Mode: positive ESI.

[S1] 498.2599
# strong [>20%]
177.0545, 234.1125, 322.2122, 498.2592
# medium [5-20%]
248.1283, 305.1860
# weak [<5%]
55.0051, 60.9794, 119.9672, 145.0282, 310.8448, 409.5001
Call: [M+H]+ of Di-feruloyl-spermidine (C27H35N3O6); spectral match. COc1cc(C=CC(=O)NCCCCNCCCNC(=O)C=Cc2ccc(O)c(OC)c2)ccc1O Isomers are not excluded. It comes off at 4.5 min.
Peak formulas, by exact mass: 145.0282 C9H5O2+; 177.0545 C10H9O3+ feruloyl acylium; 234.1125 C13H16NO3+ (piece *CCCNC(=O)C=Cc1ccc(O)c(OC)c1); 305.1860 C17H25N2O3+; 322.2122 C17H28N3O3+; 498.2592 C27H36N3O6+ precursor

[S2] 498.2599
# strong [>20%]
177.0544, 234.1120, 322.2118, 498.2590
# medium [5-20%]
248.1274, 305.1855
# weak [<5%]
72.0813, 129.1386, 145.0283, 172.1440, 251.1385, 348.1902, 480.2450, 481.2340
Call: Putatively Di-feruloyl-spermidine (C27H35N3O6, [M+H]+): COc1cc(C=CC(=O)NCCCCNCCCNC(=O)C=Cc2ccc(O)c(OC)c2)ccc1O. It comes off at 4.3 min.
Peak formulas, by exact mass: 145.0283 C9H5O2+; 177.0544 C10H9O3+ feruloyl acylium; 234.1120 C13H16NO3+ (piece *CCCNC(=O)C=Cc1ccc(O)c(OC)c1); 305.1855 C17H25N2O3+; 322.2118 C17H28N3O3+; 498.2590 C27H36N3O6+ precursor

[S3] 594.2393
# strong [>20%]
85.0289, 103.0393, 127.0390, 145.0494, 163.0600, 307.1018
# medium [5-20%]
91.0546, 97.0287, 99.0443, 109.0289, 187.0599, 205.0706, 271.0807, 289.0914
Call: Likely formula C25H36O15 ([M+NH4]+, ion C25H40NO15+). It comes off at 4.2 min.
Peak formulas, by exact mass: 85.0289 C4H5O2+; 91.0546 C7H7+; 97.0287 C5H5O2+; 99.0443 C5H7O2+; 103.0393 C4H7O3+; 109.0289 C6H5O2+; 127.0390 C6H7O3+; 145.0494 C6H9O4+; 163.0600 C6H11O5+; 187.0599 C8H11O5+; 205.0706 C8H13O6+; 271.0807 C12H15O7+; 289.0914 C12H17O8+; 307.1018 C12H19O9+

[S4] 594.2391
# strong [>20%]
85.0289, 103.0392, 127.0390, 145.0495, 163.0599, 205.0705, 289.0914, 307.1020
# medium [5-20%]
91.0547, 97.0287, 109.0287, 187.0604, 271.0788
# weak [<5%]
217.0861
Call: Likely formula C25H36O15 ([M+NH4]+, ion C25H40NO15+). It comes off at 4.2 min.
Peak formulas, by exact mass: 85.0289 C4H5O2+; 91.0547 C7H7+; 97.0287 C5H5O2+; 103.0392 C4H7O3+; 109.0287 C6H5O2+; 127.0390 C6H7O3+; 145.0495 C6H9O4+; 163.0599 C6H11O5+; 187.0604 C8H11O5+; 205.0705 C8H13O6+; 217.0861 C13H13O3+; 289.0914 C12H17O8+; 307.1020 C12H19O9+

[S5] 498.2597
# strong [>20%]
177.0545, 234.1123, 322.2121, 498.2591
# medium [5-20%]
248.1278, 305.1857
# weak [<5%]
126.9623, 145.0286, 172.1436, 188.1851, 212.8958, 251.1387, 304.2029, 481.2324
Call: Neutral formula C27H35N3O6 ([M+H]+); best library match Di-feruloyl-spermidine, SMILES COc1cc(C=CC(=O)NCCCCNCCCNC(=O)C=Cc2ccc(O)c(OC)c2)ccc1O. It comes off at 4.4 min.
Peak formulas, by exact mass: 145.0286 C9H5O2+; 177.0545 C10H9O3+ feruloyl acylium; 234.1123 C13H16NO3+ (piece *CCCNC(=O)C=Cc1ccc(O)c(OC)c1); 305.1857 C17H25N2O3+; 322.2121 C17H28N3O3+; 498.2591 C27H36N3O6+ precursor

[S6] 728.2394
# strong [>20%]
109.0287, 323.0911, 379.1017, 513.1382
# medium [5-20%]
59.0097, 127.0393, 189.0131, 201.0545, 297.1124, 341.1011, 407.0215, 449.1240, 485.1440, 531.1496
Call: Likely formula C32H38O18 ([M+NH4]+, ion C32H42NO18+). Class: Lignan glycosides. It comes off at 4.5 min.
Peak formulas, by exact mass: 109.0287 C6H5O2+; 127.0393 C6H7O3+; 201.0545 C12H9O3+; 297.1124 C18H17O4+; 323.0911 C19H15O5+; 341.1011 C19H17O6+; 379.1017 C18H19O9+; 485.1440 C25H25O10+; 531.1496 C26H27O12+

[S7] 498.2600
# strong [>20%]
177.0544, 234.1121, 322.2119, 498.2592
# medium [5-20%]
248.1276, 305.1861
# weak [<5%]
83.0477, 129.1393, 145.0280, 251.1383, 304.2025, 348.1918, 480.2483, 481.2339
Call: Neutral formula C27H35N3O6 ([M+H]+); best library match Di-feruloyl-spermidine, SMILES COc1cc(C=CC(=O)NCCCCNCCCNC(=O)C=Cc2ccc(O)c(OC)c2)ccc1O. A positional isomer or stereoisomer could give the same spectrum. It comes off at 4.5 min.
Peak formulas, by exact mass: 145.0280 C9H5O2+; 177.0544 C10H9O3+ feruloyl acylium; 234.1121 C13H16NO3+ (piece *CCCNC(=O)C=Cc1ccc(O)c(OC)c1); 305.1861 C17H25N2O3+; 322.2119 C17H28N3O3+; 498.2592 C27H36N3O6+ precursor

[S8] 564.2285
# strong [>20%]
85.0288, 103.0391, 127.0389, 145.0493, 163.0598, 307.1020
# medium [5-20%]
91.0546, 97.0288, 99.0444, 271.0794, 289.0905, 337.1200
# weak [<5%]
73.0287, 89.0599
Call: Likely formula C24H34O14 ([M+NH4]+, ion C24H38NO14+). It comes off at 4.3 min.
Peak formulas, by exact mass: 85.0288 C4H5O2+; 89.0599 C4H9O2+; 91.0546 C7H7+; 97.0288 C5H5O2+; 99.0444 C5H7O2+; 103.0391 C4H7O3+; 127.0389 C6H7O3+; 145.0493 C6H9O4+; 163.0598 C6H11O5+; 307.1020 C12H19O9+

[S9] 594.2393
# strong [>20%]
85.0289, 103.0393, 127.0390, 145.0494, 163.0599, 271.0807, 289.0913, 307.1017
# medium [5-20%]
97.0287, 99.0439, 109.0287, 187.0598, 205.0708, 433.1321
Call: Likely formula C25H36O15 ([M+NH4]+, ion C25H40NO15+). It comes off at 4.2 min.
Peak formulas, by exact mass: 85.0289 C4H5O2+; 97.0287 C5H5O2+; 99.0439 C5H7O2+; 103.0393 C4H7O3+; 109.0287 C6H5O2+; 127.0390 C6H7O3+; 145.0494 C6H9O4+; 163.0599 C6H11O5+; 187.0598 C8H11O5+; 205.0708 C8H13O6+; 271.0807 C12H15O7+; 289.0913 C12H17O8+; 307.1017 C12H19O9+

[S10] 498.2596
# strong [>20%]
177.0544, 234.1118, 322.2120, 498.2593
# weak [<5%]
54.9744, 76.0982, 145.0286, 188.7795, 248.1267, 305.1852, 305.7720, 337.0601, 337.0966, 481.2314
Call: Ion formula C27H36N3O6+; adduct and structure open. It comes off at 4.5 min.
Peak formulas, by exact mass: 145.0286 C9H5O2+; 177.0544 C10H9O3+; 234.1118 C13H16NO3+; 305.1852 C17H25N2O3+; 322.2120 C17H28N3O3+; 498.2593 C27H36N3O6+ precursor

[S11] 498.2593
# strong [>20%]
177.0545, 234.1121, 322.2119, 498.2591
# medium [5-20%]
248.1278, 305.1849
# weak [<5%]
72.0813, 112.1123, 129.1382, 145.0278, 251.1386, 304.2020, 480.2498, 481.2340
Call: C27H35N3O6, seen as [M+H]+. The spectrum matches Di-feruloyl-spermidine, COc1cc(C=CC(=O)NCCCCNCCCNC(=O)C=Cc2ccc(O)c(OC)c2)ccc1O (MSI level 2). It comes off at 4.4 min.
Peak formulas, by exact mass: 145.0278 C9H5O2+; 177.0545 C10H9O3+ feruloyl acylium; 234.1121 C13H16NO3+ (piece *CCCNC(=O)C=Cc1ccc(O)c(OC)c1); 322.2119 C17H28N3O3+; 498.2591 C27H36N3O6+ precursor

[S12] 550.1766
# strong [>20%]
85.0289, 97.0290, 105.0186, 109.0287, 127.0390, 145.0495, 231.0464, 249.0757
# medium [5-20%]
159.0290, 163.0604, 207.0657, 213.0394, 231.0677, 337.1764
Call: Likely formula C22H28O15 ([M+NH4]+, ion C22H32NO15+). It comes off at 4.2 min.
Peak formulas, by exact mass: 85.0289 C4H5O2+; 97.0290 C5H5O2+; 105.0186 C3H5O4+; 109.0287 C6H5O2+; 127.0390 C6H7O3+; 145.0495 C6H9O4+; 159.0290 C6H7O5+; 163.0604 C6H11O5+; 207.0657 C11H11O4+; 213.0394 C9H9O6+; 231.0677 C16H9NO+•; 249.0757 C13H13O5+

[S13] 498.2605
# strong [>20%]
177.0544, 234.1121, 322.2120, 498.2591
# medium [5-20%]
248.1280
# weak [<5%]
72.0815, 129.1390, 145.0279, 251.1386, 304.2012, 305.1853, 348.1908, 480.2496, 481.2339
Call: C27H35N3O6, seen as [M+H]+. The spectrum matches Di-feruloyl-spermidine, COc1cc(C=CC(=O)NCCCCNCCCNC(=O)C=Cc2ccc(O)c(OC)c2)ccc1O (MSI level 2). It comes off at 4.5 min.
Peak formulas, by exact mass: 145.0279 C9H5O2+; 177.0544 C10H9O3+ feruloyl acylium; 234.1121 C13H16NO3+ (piece *CCCNC(=O)C=Cc1ccc(O)c(OC)c1); 305.1853 C17H25N2O3+; 322.2120 C17H28N3O3+; 498.2591 C27H36N3O6+ precursor

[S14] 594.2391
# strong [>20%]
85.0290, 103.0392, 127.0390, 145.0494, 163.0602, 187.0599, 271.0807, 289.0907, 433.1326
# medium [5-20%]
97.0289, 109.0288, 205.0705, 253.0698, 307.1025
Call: Likely formula C25H36O15 ([M+NH4]+, ion C25H40NO15+). It comes off at 4.2 min.
Peak formulas, by exact mass: 85.0290 C4H5O2+; 97.0289 C5H5O2+; 103.0392 C4H7O3+; 109.0288 C6H5O2+; 127.0390 C6H7O3+; 145.0494 C6H9O4+; 163.0602 C6H11O5+; 187.0599 C8H11O5+; 205.0705 C8H13O6+; 253.0698 C12H13O6+; 271.0807 C12H15O7+; 307.1025 C12H19O9+; 433.1326 C18H25O12+

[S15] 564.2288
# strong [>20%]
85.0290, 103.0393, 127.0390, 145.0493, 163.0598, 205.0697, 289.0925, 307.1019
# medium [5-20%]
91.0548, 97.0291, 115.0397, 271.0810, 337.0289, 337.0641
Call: Likely formula C24H34O14 ([M+NH4]+, ion C24H38NO14+). It comes off at 4.4 min.
Peak formulas, by exact mass: 85.0290 C4H5O2+; 91.0548 C7H7+; 97.0291 C5H5O2+; 103.0393 C4H7O3+; 115.0397 C5H7O3+; 127.0390 C6H7O3+; 145.0493 C6H9O4+; 163.0598 C6H11O5+; 271.0810 C12H15O7+; 289.0925 C12H17O8+; 307.1019 C12H19O9+; 337.0641 C11H15NO11+•

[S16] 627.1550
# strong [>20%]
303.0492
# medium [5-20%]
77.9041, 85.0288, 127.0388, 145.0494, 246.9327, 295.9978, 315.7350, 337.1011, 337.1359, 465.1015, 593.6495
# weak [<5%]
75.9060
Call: Quercetin 3-O-sophoroside, O=c1c(OC2OC(CO)C(O)C(O)C2OC2OC(CO)C(O)C(O)C2O)c(-c2ccc(O)c(O)c2)oc2cc(O)cc(O)c12 or a close isomer (C27H30O17, [M+H]+). It comes off at 4.2 min.
Structure candidates for C27H30O17 [M+H]+, most likely first: q-Gal-glu, O=c1c(OC2OC(CO)C(O)C(O)C2O)c(-c2ccc(O)c(O)c2)oc2cc(OC3OC(CO)C(O)C(O)C3O)cc(O)c12 0.24; Quercetin 3-gentiobioside, O=c1c(OC2OC(COC3OC(CO)C(O)C(O)C3O)C(O)C(O)C2O)c(-c2ccc(O)c(O)c2)oc2cc(O)cc(O)c12 0.07; Quercetin 3-O-sophoroside, O=c1c(OC2OC(CO)C(O)C(O)C2OC2OC(CO)C(O)C(O)C2O)c(-c2ccc(O)c(O)c2)oc2cc(O)cc(O)c12 0.07; Quercetin-3,4'-O-di-beta-glucoside, O=c1c(OC2OC(CO)C(O)C(O)C2O)c(-c2ccc(OC3OC(CO)C(O)C(O)C3O)c(O)c2)oc2cc(O)cc(O)c12 0.04; Quercetin 3-beta-laminaribioside, O=c1c(OC2OC(CO)C(O)C(OC3OC(CO)C(O)C(O)C3O)C2O)c(-c2ccc(O)c(O)c2)oc2cc(O)cc(O)c12 0.04; none of these 0.54
Peak formulas, by exact mass: 85.0288 C4H5O2+; 127.0388 C6H7O3+; 145.0494 C6H9O4+; 303.0492 C15H11O7+; 465.1015 C21H21O12+

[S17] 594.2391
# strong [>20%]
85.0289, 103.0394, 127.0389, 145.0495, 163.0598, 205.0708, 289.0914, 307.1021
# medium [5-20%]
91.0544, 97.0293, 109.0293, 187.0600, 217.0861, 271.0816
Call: Likely formula C25H36O15 ([M+NH4]+, ion C25H40NO15+). It comes off at 4.2 min.
Peak formulas, by exact mass: 85.0289 C4H5O2+; 91.0544 C7H7+; 97.0293 C5H5O2+; 103.0394 C4H7O3+; 109.0293 C6H5O2+; 127.0389 C6H7O3+; 145.0495 C6H9O4+; 163.0598 C6H11O5+; 187.0600 C8H11O5+; 205.0708 C8H13O6+; 217.0861 C13H13O3+; 271.0816 C12H15O7+; 289.0914 C12H17O8+; 307.1021 C12H19O9+

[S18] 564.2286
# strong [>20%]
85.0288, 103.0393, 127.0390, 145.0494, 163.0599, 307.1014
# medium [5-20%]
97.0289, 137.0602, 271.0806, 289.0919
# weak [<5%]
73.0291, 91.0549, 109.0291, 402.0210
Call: Likely formula C24H34O14 ([M+NH4]+, ion C24H38NO14+). It comes off at 4.3 min.
Peak formulas, by exact mass: 85.0288 C4H5O2+; 97.0289 C5H5O2+; 103.0393 C4H7O3+; 109.0291 C6H5O2+; 127.0390 C6H7O3+; 137.0602 C8H9O2+; 145.0494 C6H9O4+; 163.0599 C6H11O5+; 271.0806 C12H15O7+; 289.0919 C12H17O8+; 307.1014 C12H19O9+

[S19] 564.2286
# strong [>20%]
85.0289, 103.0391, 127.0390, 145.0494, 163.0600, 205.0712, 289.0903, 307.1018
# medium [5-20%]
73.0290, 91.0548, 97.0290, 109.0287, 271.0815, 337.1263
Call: Ion formula C24H38NO14+; adduct and structure open. It comes off at 4.4 min.
Peak formulas, by exact mass: 73.0290 C3H5O2+; 85.0289 C4H5O2+; 91.0548 C7H7+; 97.0290 C5H5O2+; 103.0391 C4H7O3+; 109.0287 C6H5O2+; 127.0390 C6H7O3+; 145.0494 C6H9O4+; 163.0600 C6H11O5+; 205.0712 C8H13O6+; 271.0815 C12H15O7+; 307.1018 C12H19O9+

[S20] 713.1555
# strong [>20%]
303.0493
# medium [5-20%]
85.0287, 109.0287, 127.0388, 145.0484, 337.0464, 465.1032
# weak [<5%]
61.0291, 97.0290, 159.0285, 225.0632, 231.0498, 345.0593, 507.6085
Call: Likely formula C30H32O20 ([M+H]+, ion C30H33O20+). It comes off at 4.3 min.
Structure candidates for C30H32O20 [M+H]+, most likely first: O=C(O)CC(=O)OCC1OC(Oc2c(-c3ccc(OC4OC(CO)C(O)C(O)C4O)c(O)c3)oc3cc(O)cc(O)c3c2=O)C(O)C(O)C1O 0.13; O=C(O)CC(=O)OCC1OC(OCC2OC(Oc3c(-c4ccc(O)c(O)c4)oc4cc(O)cc(O)c4c3=O)C(O)C(O)C2O)C(O)C(O)C1O (in silico) 0.11; O=C(O)CC(=O)OCC1OC(Oc2c(-c3ccc(O)c(OC4OC(CO)C(O)C(O)C4O)c3)oc3cc(O)cc(O)c3c2=O)C(O)C(O)C1O (in silico) 0.03; none of these 0.73
Peak formulas, by exact mass: 85.0287 C4H5O2+; 97.0290 C5H5O2+; 109.0287 C6H5O2+; 127.0388 C6H7O3+; 303.0493 C15H11O7+; 465.1032 C21H21O12+

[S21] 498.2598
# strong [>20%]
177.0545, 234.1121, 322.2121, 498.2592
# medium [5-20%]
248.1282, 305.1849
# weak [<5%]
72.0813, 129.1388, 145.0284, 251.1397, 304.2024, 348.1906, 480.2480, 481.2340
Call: Level 2: Di-feruloyl-spermidine | C27H35N3O6 | [M+H]+ | COc1cc(C=CC(=O)NCCCCNCCCNC(=O)C=Cc2ccc(O)c(OC)c2)ccc1O. It comes off at 4.5 min.
Peak formulas, by exact mass: 145.0284 C9H5O2+; 177.0545 C10H9O3+ feruloyl acylium; 234.1121 C13H16NO3+ (piece *CCCNC(=O)C=Cc1ccc(O)c(OC)c1); 305.1849 C17H25N2O3+; 322.2121 C17H28N3O3+; 498.2592 C27H36N3O6+ precursor

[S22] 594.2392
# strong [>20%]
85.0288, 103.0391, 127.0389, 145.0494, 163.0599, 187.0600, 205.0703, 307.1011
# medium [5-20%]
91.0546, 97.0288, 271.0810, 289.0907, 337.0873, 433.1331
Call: Ion formula C25H40NO15+; adduct and structure open. It comes off at 4.2 min.
Peak formulas, by exact mass: 85.0288 C4H5O2+; 91.0546 C7H7+; 97.0288 C5H5O2+; 103.0391 C4H7O3+; 127.0389 C6H7O3+; 145.0494 C6H9O4+; 163.0599 C6H11O5+; 187.0600 C8H11O5+; 205.0703 C8H13O6+; 271.0810 C12H15O7+; 307.1011 C22H13NO+•; 433.1331 C18H25O12+

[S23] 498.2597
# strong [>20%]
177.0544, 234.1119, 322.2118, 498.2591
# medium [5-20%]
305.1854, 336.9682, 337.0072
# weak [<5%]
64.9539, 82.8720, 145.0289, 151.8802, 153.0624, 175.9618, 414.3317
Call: Formula C27H35N3O6, ion [M+H]+. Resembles Di-feruloyl-spermidine (COc1cc(C=CC(=O)NCCCCNCCCNC(=O)C=Cc2ccc(O)c(OC)c2)ccc1O) but not peak for peak; possibly an isomer. It comes off at 4.4 min.
Peak formulas, by exact mass: 145.0289 C9H5O2+; 177.0544 C10H9O3+; 234.1119 C13H16NO3+; 305.1854 C17H25N2O3+; 322.2118 C17H28N3O3+; 498.2591 C27H36N3O6+ precursor

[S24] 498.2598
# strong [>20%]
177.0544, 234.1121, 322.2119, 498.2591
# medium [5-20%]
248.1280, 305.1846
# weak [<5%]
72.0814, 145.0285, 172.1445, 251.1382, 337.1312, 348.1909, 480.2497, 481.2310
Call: Neutral formula C27H35N3O6 ([M+H]+); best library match Di-feruloyl-spermidine, SMILES COc1cc(C=CC(=O)NCCCCNCCCNC(=O)C=Cc2ccc(O)c(OC)c2)ccc1O. Regioisomers cannot be ruled out by MS2. It comes off at 4.3 min.
Peak formulas, by exact mass: 145.0285 C9H5O2+; 177.0544 C10H9O3+ feruloyl acylium; 234.1121 C13H16NO3+ (piece *CCCNC(=O)C=Cc1ccc(O)c(OC)c1); 322.2119 C17H28N3O3+; 498.2591 C27H36N3O6+ precursor

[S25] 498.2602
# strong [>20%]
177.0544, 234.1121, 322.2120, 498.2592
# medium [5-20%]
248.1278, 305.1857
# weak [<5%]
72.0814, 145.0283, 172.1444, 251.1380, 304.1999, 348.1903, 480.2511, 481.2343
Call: [M+H]+ of Di-feruloyl-spermidine (C27H35N3O6); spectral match. COc1cc(C=CC(=O)NCCCCNCCCNC(=O)C=Cc2ccc(O)c(OC)c2)ccc1O. It comes off at 4.4 min.
Peak formulas, by exact mass: 145.0283 C9H5O2+; 177.0544 C10H9O3+ feruloyl acylium; 234.1121 C13H16NO3+ (piece *CCCNC(=O)C=Cc1ccc(O)c(OC)c1); 305.1857 C17H25N2O3+; 322.2120 C17H28N3O3+; 498.2592 C27H36N3O6+ precursor

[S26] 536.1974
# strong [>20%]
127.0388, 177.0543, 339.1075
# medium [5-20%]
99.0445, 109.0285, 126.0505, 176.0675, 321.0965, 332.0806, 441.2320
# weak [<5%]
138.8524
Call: Likely formula C22H30O14 ([M+NH4]+, ion C22H34NO14+). It comes off at 4.1 min.
Structure candidates for C22H30O14 [M+NH4]+, most likely first: COc1cc(C=CC(=O)OCC2OC(CO)(OC3OC(CO)C(O)C(O)C3O)C(O)C2O)ccc1O 0.43; Arillatose B, COc1cc(C=CC(=O)OCC2OC(OC3(CO)OC(CO)C(O)C3O)C(O)C(O)C2O)ccc1O 0.12; Sibiricose A5, COc1cc(C=CC(=O)OC2C(O)C(CO)OC2(CO)OC2OC(CO)C(O)C(O)C2O)ccc1O 0.11; COc1cc(C=CC(=O)OCC2OC(OC(C(O)CO)C(O)C(O)C=O)C(O)C(O)C2O)ccc1O 0.05; none of these 0.29
Peak formulas, by exact mass: 99.0445 C5H7O2+; 109.0285 C6H5O2+; 127.0388 C6H7O3+; 177.0543 C10H9O3+; 339.1075 C16H19O8+

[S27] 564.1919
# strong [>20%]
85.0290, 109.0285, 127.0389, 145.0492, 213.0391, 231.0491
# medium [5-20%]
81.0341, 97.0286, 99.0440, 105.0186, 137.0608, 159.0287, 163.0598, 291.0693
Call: Likely formula C23H30O15 ([M+NH4]+, ion C23H34NO15+). It comes off at 4.1 min.
Peak formulas, by exact mass: 81.0341 C5H5O+; 85.0290 C4H5O2+; 97.0286 C5H5O2+; 99.0440 C5H7O2+; 105.0186 C3H5O4+; 109.0285 C6H5O2+; 127.0389 C6H7O3+; 137.0608 C8H9O2+; 145.0492 C6H9O4+; 159.0287 C6H7O5+; 163.0598 C6H11O5+; 213.0391 C9H9O6+

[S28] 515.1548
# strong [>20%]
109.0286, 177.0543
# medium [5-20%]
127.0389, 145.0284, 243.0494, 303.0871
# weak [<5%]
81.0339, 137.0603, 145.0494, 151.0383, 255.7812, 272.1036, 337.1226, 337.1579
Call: Tentative composition C26H27O11+. It comes off at 4.4 min.
Peak formulas, by exact mass: 109.0286 C6H5O2+; 127.0389 C6H7O3+; 145.0284 C9H5O2+; 145.0494 C6H9O4+; 177.0543 C10H9O3+; 243.0494 C10H11O7+; 303.0871 C16H15O6+

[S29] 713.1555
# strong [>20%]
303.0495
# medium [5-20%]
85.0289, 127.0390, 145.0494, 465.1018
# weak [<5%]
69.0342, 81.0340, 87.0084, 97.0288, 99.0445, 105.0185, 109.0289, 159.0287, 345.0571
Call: Likely formula C30H32O20 ([M+H]+, ion C30H33O20+). It comes off at 4.3 min.
Structure candidates for C30H32O20 [M+H]+, most likely first: O=C(O)CC(=O)OCC1OC(Oc2c(-c3ccc(OC4OC(CO)C(O)C(O)C4O)c(O)c3)oc3cc(O)cc(O)c3c2=O)C(O)C(O)C1O 0.13; O=C(O)CC(=O)OCC1OC(OCC2OC(Oc3c(-c4ccc(O)c(O)c4)oc4cc(O)cc(O)c4c3=O)C(O)C(O)C2O)C(O)C(O)C1O (in silico) 0.11; O=C(O)CC(=O)OCC1OC(Oc2c(-c3ccc(O)c(OC4OC(CO)C(O)C(O)C4O)c3)oc3cc(O)cc(O)c3c2=O)C(O)C(O)C1O (in silico) 0.03; none of these 0.73
Peak formulas, by exact mass: 85.0289 C4H5O2+; 109.0289 C6H5O2+; 127.0390 C6H7O3+; 145.0494 C6H9O4+; 159.0287 C6H7O5+; 303.0495 C15H11O7+; 465.1018 C21H21O12+

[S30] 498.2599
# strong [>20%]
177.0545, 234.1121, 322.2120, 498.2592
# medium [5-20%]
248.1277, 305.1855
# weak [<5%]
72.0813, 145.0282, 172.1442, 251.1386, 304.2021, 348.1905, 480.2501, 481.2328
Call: Neutral formula C27H35N3O6 ([M+H]+); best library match Di-feruloyl-spermidine, SMILES COc1cc(C=CC(=O)NCCCCNCCCNC(=O)C=Cc2ccc(O)c(OC)c2)ccc1O. Stereochemistry is not determined. It comes off at 4.4 min.
Peak formulas, by exact mass: 145.0282 C9H5O2+; 177.0545 C10H9O3+ feruloyl acylium; 234.1121 C13H16NO3+ (piece *CCCNC(=O)C=Cc1ccc(O)c(OC)c1); 305.1855 C17H25N2O3+; 322.2120 C17H28N3O3+; 498.2592 C27H36N3O6+ precursor

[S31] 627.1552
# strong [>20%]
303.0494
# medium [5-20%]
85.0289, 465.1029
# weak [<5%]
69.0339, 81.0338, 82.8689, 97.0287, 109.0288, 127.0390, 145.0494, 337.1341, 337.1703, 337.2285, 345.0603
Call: Quercetin 3-O-sophoroside, O=c1c(OC2OC(CO)C(O)C(O)C2OC2OC(CO)C(O)C(O)C2O)c(-c2ccc(O)c(O)c2)oc2cc(O)cc(O)c12 or a close isomer (C27H30O17, [M+H]+). It comes off at 4.2 min.
Structure candidates for C27H30O17 [M+H]+, most likely first: q-Gal-glu, O=c1c(OC2OC(CO)C(O)C(O)C2O)c(-c2ccc(O)c(O)c2)oc2cc(OC3OC(CO)C(O)C(O)C3O)cc(O)c12 0.24; Quercetin 3-gentiobioside, O=c1c(OC2OC(COC3OC(CO)C(O)C(O)C3O)C(O)C(O)C2O)c(-c2ccc(O)c(O)c2)oc2cc(O)cc(O)c12 0.07; Quercetin 3-O-sophoroside, O=c1c(OC2OC(CO)C(O)C(O)C2OC2OC(CO)C(O)C(O)C2O)c(-c2ccc(O)c(O)c2)oc2cc(O)cc(O)c12 0.07; Quercetin-3,4'-O-di-beta-glucoside, O=c1c(OC2OC(CO)C(O)C(O)C2O)c(-c2ccc(OC3OC(CO)C(O)C(O)C3O)c(O)c2)oc2cc(O)cc(O)c12 0.04; Quercetin 3-beta-laminaribioside, O=c1c(OC2OC(CO)C(O)C(OC3OC(CO)C(O)C(O)C3O)C2O)c(-c2ccc(O)c(O)c2)oc2cc(O)cc(O)c12 0.04; none of these 0.54
Peak formulas, by exact mass: 85.0289 C4H5O2+; 127.0390 C6H7O3+; 303.0494 C15H11O7+; 465.1029 C21H21O12+

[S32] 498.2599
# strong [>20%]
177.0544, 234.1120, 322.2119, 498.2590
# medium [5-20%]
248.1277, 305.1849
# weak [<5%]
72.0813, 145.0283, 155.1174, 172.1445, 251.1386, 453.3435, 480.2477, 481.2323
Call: C27H35N3O6, seen as [M+H]+. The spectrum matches Di-feruloyl-spermidine, COc1cc(C=CC(=O)NCCCCNCCCNC(=O)C=Cc2ccc(O)c(OC)c2)ccc1O (MSI level 2). It comes off at 4.3 min.
Peak formulas, by exact mass: 145.0283 C9H5O2+; 177.0544 C10H9O3+ feruloyl acylium; 234.1120 C13H16NO3+ (piece *CCCNC(=O)C=Cc1ccc(O)c(OC)c1); 305.1849 C17H25N2O3+; 322.2119 C17H28N3O3+; 498.2590 C27H36N3O6+ precursor

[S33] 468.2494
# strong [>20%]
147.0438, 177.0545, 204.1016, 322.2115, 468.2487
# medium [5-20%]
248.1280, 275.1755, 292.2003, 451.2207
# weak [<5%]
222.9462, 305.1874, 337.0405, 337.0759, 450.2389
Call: Ion formula C26H34N3O5+; adduct and structure open. It comes off at 4.4 min.
Peak formulas, by exact mass: 147.0438 C9H7O2+; 177.0545 C10H9O3+; 204.1016 C12H14NO2+; 248.1280 C14H18NO3+; 275.1755 C16H23N2O2+; 305.1874 C17H25N2O3+; 322.2115 C17H28N3O3+; 450.2389 C26H32N3O4+ loss of H2O; 468.2487 C26H34N3O5+ precursor

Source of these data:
Organism: Canistrum seidelianum
MS platform: Orbitrap Fusion
Setting: botanical garden, adult live plants
Material: flower
Study: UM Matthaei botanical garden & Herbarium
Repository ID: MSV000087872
